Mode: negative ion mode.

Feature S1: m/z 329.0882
[71.0138, 5] <C3H3O2->
[122.0373, 100] <C7H6O2-•>
[123.0452, 14] <C7H7O2->
[161.0454, 5] <C6H9O5->
[165.0557, 4]
[329.0880, 4] <C14H17O9- (precursor)>
ID: C14H17O9-; most likely C14H18O9 as [M-H]-. No structure assigned. Estimated probability 1.00. Energy setting: 27.5.

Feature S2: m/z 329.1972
[59.0139, 100] <C2H3O2->
[97.0658, 11] <C6H9O->
[215.1444, 4]
[269.1765, 8] <C15H25O4- (C2H4O2 lost)>
ID: Composition C17H29O6-; not identified further. Estimated probability 0.99. Energy setting: 27.5.

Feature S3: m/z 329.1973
[59.0139, 100] <C2H3O2->
[95.0503, 3]
[163.1132, 10] <C11H15O->
ID: Best ion formula, uncertain: C17H29O6-. Estimated probability 0.73. Energy setting: 27.5.

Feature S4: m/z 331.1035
[96.9601, 3]
[124.0165, 3]
[125.0243, 9] <C6H5O3->
[138.0320, 4]
[139.0401, 100] <C7H7O3->
[168.0060, 6]
[169.0506, 93] <C8H9O4->
[331.1041, 27] <C14H19O9- (precursor)>
ID: Composition C14H19O9-; not identified further. Estimated probability 1.00. Energy setting: 27.5.

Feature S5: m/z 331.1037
[96.9600, 4]
[110.0010, 8]
[125.0244, 9] <C6H5O3->
[137.9958, 11]
[153.0195, 100] <C7H5O4->
[154.0277, 3]
[167.0352, 5] <C8H7O4->
[168.0429, 34] <C8H8O4-•>
[169.0508, 5] <C8H9O4->
ID: Composition C14H19O9-; not identified further. Class: Organooxygen compounds. Estimated probability 1.00. Energy setting: 27.5.

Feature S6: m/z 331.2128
[59.0139, 100] <C2H3O2->
[61.9883, 5]
ID: Composition C17H31O6-; not identified further. Estimated probability 0.91. Energy setting: 27.5.

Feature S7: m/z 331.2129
[59.0138, 100] <C2H3O2->
ID: Composition C17H31O6-; not identified further. Estimated probability 0.91. Energy setting: 27.5.

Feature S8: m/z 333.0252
[59.0139, 16]
[61.9884, 10]
[63.0240, 16] <C5H3->
[65.0034, 17] <C4HO->
[67.0191, 4]
[78.9591, 12]
[79.9577, 4]
[81.0347, 12]
[83.0140, 21] <C4H3O2->
[95.0141, 11] <C5H3O2->
[96.9602, 16]
[107.0141, 46]
[109.0299, 3]
[123.0094, 12]
[125.0246, 32]
[133.0294, 9] <C8H5O2->
[135.0089, 17]
[151.0039, 100]
[152.0116, 8]
[153.0197, 14] <C7H5O4->
[163.0042, 7]
[169.0145, 19] <C7H5O5->
[171.0446, 3]
[175.0398, 6]
[177.0195, 6] <C9H5O4->
[178.9987, 76]
[197.0093, 6] <C8H5O6->
[199.0395, 11] <C12H7O3->
[201.0192, 7]
[205.0144, 4]
[215.0353, 4]
[229.0148, 4]
[243.0300, 11] <C13H7O5- (C2H2O4 lost)>
[271.0252, 24]
[315.0140, 11]
[333.0246, 3] <C15H9O9- (precursor)>
ID: Composition C15H9O9-; not identified further. Estimated probability 1.00. Energy setting: 27.5.

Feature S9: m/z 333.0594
[78.9590, 100] <O3P->
[96.9696, 21] <H2O4P->
[152.9961, 68] <C3H6O5P->
[171.0065, 9] <C3H8O6P->
[241.0124, 31] <C6H10O8P- (C3H8O3 lost)>
[333.0598, 68] <C9H18O11P- (precursor)>
ID: C9H18O11P-; most likely C9H19O11P as [M-H]-. No structure assigned. Estimated probability 0.98. Energy setting: 27.5.
Possible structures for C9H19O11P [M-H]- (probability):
Glycerylphosphoinositol, O=P(O)(OCC(O)CO)OC1C(O)C(O)C(O)C(O)C1O, p=49%
O=P(O)(OCC(O)CO)OC1OC(CO)C(O)C(O)C1O, p=7%
O=P(O)(OC(CO)CO)OC1C(O)C(O)C(O)C(O)C1O (in silico), p=3%
something else, p=41%

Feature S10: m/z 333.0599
[78.9590, 100] <O3P->
[96.9695, 21] <H2O4P->
[152.9960, 72] <C3H6O5P->
[171.0064, 9] <C3H8O6P->
[241.0121, 35] <C6H10O8P- (C3H8O3 lost)>
[333.0596, 72] <C9H18O11P- (precursor)>
ID: C9H18O11P-; most likely C9H19O11P as [M-H]-. No structure assigned. Estimated probability 0.99. Energy setting: 27.5.
Possible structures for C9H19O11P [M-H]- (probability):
Glycerylphosphoinositol, O=P(O)(OCC(O)CO)OC1C(O)C(O)C(O)C(O)C1O, p=49%
O=P(O)(OCC(O)CO)OC1OC(CO)C(O)C(O)C1O, p=7%
O=P(O)(OC(CO)CO)OC1C(O)C(O)C(O)C(O)C1O (in silico), p=3%
something else, p=41%

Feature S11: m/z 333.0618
[59.0139, 8] <C2H3O2->
[61.9884, 26]
[63.0242, 5] <C5H3->
[65.0034, 6] <C4HO->
[79.9574, 10]
[83.0141, 5] <C4H3O2->
[93.0347, 4] <C6H5O->
[96.9600, 10]
[107.0140, 15]
[117.0347, 4]
[151.0038, 42]
[152.0117, 14] <C7H4O4-•>
[159.0454, 4]
[178.9984, 14]
[183.0452, 14] <C12H7O2->
[211.0403, 6] <C13H7O3->
[213.0560, 5] <C13H9O3->
[227.0353, 25] <C13H7O4->
[239.0353, 5]
[240.0415, 3]
[255.0301, 100]
[256.0373, 13] <C14H8O5-•>
[257.0452, 4] <C14H9O5- (C2H4O3 lost)>
[283.0251, 44]
[284.0328, 70] <C15H8O6-•>
[285.0403, 13] <C15H9O6- (CH4O2 lost)>
[315.0515, 93] <C16H11O7- (H2O lost)>
[333.0635, 14] <C16H13O8- (precursor)>
ID: Composition C16H13O8-; not identified further. Estimated probability 0.99. Energy setting: 27.5.

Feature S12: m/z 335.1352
[59.0139, 100] <C2H3O2->
[71.0138, 35] <C3H3O2->
[85.0293, 9] <C4H5O2->
[89.0245, 39] <C3H5O3->
[101.0244, 24] <C4H5O3->
[113.0244, 15] <C5H5O3->
[119.0350, 14] <C4H7O4->
[155.0715, 4] <C8H11O3->
[335.1356, 78] <C14H23O9- (precursor)>
ID: Composition C14H23O9-; not identified further. Estimated probability 1.00. Energy setting: 27.5.

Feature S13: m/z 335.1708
[59.0138, 25] <C2H3O2->
[71.0137, 13] <C3H3O2->
[89.0242, 15] <C3H5O3->
[127.1127, 9] <C8H15O->
[155.1077, 3]
[157.1232, 36] <C9H17O2->
[161.0245, 5] <C9H5O3->
[203.1289, 100] <C10H19O4->
[335.1712, 79] <C15H27O8- (precursor)>
ID: Composition C15H27O8-; not identified further. Estimated probability 1.00. Energy setting: 27.5.

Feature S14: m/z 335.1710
[55.0188, 3] <C3H3O->
[59.0138, 20] <C2H3O2->
[71.0137, 15] <C3H3O2->
[73.0294, 4] <C3H5O2->
[83.0138, 4] <C4H3O2->
[85.0294, 6] <C4H5O2->
[87.0089, 1]
[89.0244, 4] <C3H5O3->
[101.0242, 7] <C4H5O3->
[113.0245, 1]
[127.1130, 3] <C8H15O->
[155.1076, 3] <C9H15O2->
[173.1180, 48] <C9H17O3->
[317.1611, 4] <C15H25O7- (H2O lost)>
[335.1712, 100] <C15H27O8- (precursor)>
ID: C15H27O8-; most likely C15H28O8 as [M-H]-. No structure assigned. Estimated probability 0.99. Energy setting: 27.5.
Possible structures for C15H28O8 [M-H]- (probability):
O=C(O)CCCCCCCCOC1OC(CO)C(O)C(O)C1O (in silico), p=16%
something else, p=84%

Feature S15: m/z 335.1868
[73.0295, 5] <C3H5O2->
[101.0608, 12] <C5H9O2->
[113.0609, 3]
[165.0921, 100] <C10H13O2->
[187.0977, 28] <C9H15O4->
ID: Best ion formula, uncertain: C19H27O5-. Estimated probability 0.89. Energy setting: 27.5.

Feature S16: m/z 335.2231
[167.1078, 100] <C10H15O2->
ID: Composition C20H31O4-; not identified further. Estimated probability 0.99. Energy setting: 27.5.

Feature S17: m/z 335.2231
[57.0347, 3] <C3H5O->
[59.0139, 13] <C2H3O2->
[69.0347, 4] <C4H5O->
[71.0501, 4] <C4H7O->
[81.0347, 2]
[83.0504, 5] <C5H7O->
[99.0817, 5] <C6H11O->
[109.0658, 5] <C7H9O->
[112.0531, 5]
[163.1303, 3]
[193.1604, 3] <C13H21O->
[209.1915, 32] <C14H25O->
[233.1907, 3] <C16H25O->
[253.1817, 22] <C15H25O3- (C5H6O lost)>
[257.1522, 3]
[273.2229, 52] <C19H29O- (CH2O3 lost)>
[276.2086, 4]
[291.2328, 64] <C19H31O2- (CO2 lost)>
[335.2229, 100] <C20H31O4- (precursor)>
ID: C20H31O4-; most likely C20H32O4 as [M-H]-. No structure assigned. Estimated probability 0.99. Energy setting: 27.5.

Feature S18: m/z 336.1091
[59.0138, 16] <C2H3O2->
[71.0139, 8] <C3H3O2->
[72.9931, 4]
[75.0087, 6] <C2H3O3->
[89.0244, 7] <C3H5O3->
[116.0507, 12] <C8H6N->
[130.0662, 3]
[142.0663, 100] <C10H8N->
[158.0612, 20] <C10H8NO->
[186.0563, 35] <C11H8NO2->
[191.0561, 5] <C7H11O6->
[204.0667, 57] <C11H10NO3->
[336.1096, 42] <C16H18NO7- (precursor)>
ID: C16H18NO7-; most likely C16H19NO7 as [M-H]-. No structure assigned. Estimated probability 1.00. Energy setting: 27.5.
Possible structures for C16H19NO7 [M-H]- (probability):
O=C(O)C(Cc1c[nH]c2ccccc12)OC1OCC(O)C(O)C1O (in silico), p=18%
something else, p=82%

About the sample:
Species named by the depositors: Illicium henryi
Instrument: Q Exactive
Project: Reference metabolome of Illicium henryi, several tissues, redundant spectra removed
